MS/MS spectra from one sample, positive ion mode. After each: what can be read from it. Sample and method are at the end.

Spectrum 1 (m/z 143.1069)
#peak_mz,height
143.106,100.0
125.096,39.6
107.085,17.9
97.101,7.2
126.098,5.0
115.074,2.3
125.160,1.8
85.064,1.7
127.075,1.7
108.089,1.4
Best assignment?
Ion C8H15O2+, likely [M+H]+ of C8H14O2; structure open. RT 60 s.
Peaks:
85.064 C5H9O+ (loss of C3H6O)
97.101 C7H13+ (loss of CH2O2)
107.085 C8H11+ (loss of 2 H2O)
115.074 C6H11O2+ (loss of C2H4)
125.096 C8H13O+ (loss of H2O)
127.075 C7H11O2+ (loss of CH4)
143.106 C8H15O2+ precursor
Structure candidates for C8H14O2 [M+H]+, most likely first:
gamma-Octanolactone, CCCCC1CCC(=O)O1 (5%)
3,6-Octanedione, CCC(=O)CCC(=O)CC (4%)
6-methylheptane-2,5-dione, CC(=O)CCC(=O)C(C)C (4%)
3-methylheptane-2,6-dione, CC(=O)CCC(C)C(C)=O (3%)
2,5-Octanedione, CCCC(=O)CCC(C)=O (3%)
something else (81%)

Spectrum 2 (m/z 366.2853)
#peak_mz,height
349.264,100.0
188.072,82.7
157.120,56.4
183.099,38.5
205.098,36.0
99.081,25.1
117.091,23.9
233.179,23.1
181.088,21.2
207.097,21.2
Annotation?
Unknown. RT 71 s.

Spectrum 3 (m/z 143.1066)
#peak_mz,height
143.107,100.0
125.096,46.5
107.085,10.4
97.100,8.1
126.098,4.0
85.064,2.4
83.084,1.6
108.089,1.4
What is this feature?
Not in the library, but it fragments like delta-Decalactone (CCCCCC1CCCC(=O)O1) offset by -28.0313 = -C2H4. Ion C8H15O2+, neutral C8H14O2. The scaffold is a hypothesis. RT 74 s.
Peaks:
83.084 C6H11+ (loss of C2H4O2)
97.100 C7H13+ (loss of CH2O2)
107.085 C8H11+ (loss of 2 H2O)
125.096 C8H13O+ (loss of H2O)
143.107 C8H15O2+ precursor

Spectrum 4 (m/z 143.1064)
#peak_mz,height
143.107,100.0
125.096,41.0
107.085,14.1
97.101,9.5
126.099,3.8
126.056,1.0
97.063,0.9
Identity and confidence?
Ion C8H15O2+, likely [M+H]+ of C8H14O2; structure open. Class: Lactones. RT 75 s.
Peaks:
97.101 C7H13+ (loss of CH2O2)
107.085 C8H11+ (loss of 2 H2O)
125.096 C8H13O+ (loss of H2O)
143.107 C8H15O2+ precursor
Structure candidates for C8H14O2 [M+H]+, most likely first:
CCCC1CCCC(=O)O1 (24%)
gamma-Octanolactone, CCCCC1CCC(=O)O1 (12%)
something else (64%)

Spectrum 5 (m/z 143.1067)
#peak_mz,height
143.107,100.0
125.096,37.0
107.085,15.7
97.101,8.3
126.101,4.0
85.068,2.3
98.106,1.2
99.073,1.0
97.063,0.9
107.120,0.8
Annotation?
Ion C8H15O2+, likely [M+H]+ of C8H14O2; structure open. Class: Lactones. RT 77 s.
Peaks:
97.101 C7H13+ (loss of CH2O2)
107.085 C8H11+ (loss of 2 H2O)
125.096 C8H13O+ (loss of H2O)
143.107 C8H15O2+ precursor
Structure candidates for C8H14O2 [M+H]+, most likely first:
CCCC1CCCC(=O)O1 (24%)
gamma-Octanolactone, CCCCC1CCC(=O)O1 (12%)
something else (64%)

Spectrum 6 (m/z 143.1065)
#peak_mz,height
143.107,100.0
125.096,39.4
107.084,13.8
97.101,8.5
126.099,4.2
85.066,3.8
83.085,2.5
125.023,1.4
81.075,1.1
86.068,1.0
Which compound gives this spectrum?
Ion C8H15O2+, likely [M+H]+ of C8H14O2; structure open. Class: Lactones. RT 81 s.
Peaks:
83.085 C6H11+ (loss of C2H4O2)
85.066 C5H9O+ (loss of C3H6O)
97.101 C7H13+ (loss of CH2O2)
107.084 C8H11+ (loss of 2 H2O)
125.096 C8H13O+ (loss of H2O)
143.107 C8H15O2+ precursor
Structure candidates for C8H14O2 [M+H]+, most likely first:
CCCC1CCCC(=O)O1 (24%)
gamma-Octanolactone, CCCCC1CCC(=O)O1 (12%)
something else (64%)

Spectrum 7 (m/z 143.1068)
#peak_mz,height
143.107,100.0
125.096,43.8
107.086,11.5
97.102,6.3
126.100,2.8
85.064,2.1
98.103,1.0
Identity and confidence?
Ion C8H15O2+, likely [M+H]+ of C8H14O2; structure open. RT 83 s.
Peaks:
85.064 C5H9O+ (loss of C3H6O)
97.102 C7H13+ (loss of CH2O2)
107.086 C8H11+ (loss of 2 H2O)
125.096 C8H13O+ (loss of H2O)
143.107 C8H15O2+ precursor
Structure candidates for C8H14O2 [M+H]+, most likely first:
gamma-Octanolactone, CCCCC1CCC(=O)O1 (10%)
3,6-Octanedione, CCC(=O)CCC(=O)CC (4%)
6-methylheptane-2,5-dione, CC(=O)CCC(=O)C(C)C (4%)
3-methylheptane-2,6-dione, CC(=O)CCC(C)C(C)=O (3%)
2,5-Octanedione, CCCC(=O)CCC(C)=O (3%)
something else (76%)

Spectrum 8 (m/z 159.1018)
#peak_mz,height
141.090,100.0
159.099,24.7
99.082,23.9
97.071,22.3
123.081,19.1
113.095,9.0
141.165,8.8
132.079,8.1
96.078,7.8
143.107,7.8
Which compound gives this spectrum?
Ion C8H15O3+, likely [M+H]+ of C8H14O3; structure open. RT 85 s.
Peaks:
113.095 C7H13O+ (loss of CH2O2)
123.081 C8H11O+ (loss of 2 H2O)
141.090 C8H13O2+ (loss of H2O)

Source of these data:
Organism listed for the study: Homo sapiens
Mass spectrometer: maXis
Preparation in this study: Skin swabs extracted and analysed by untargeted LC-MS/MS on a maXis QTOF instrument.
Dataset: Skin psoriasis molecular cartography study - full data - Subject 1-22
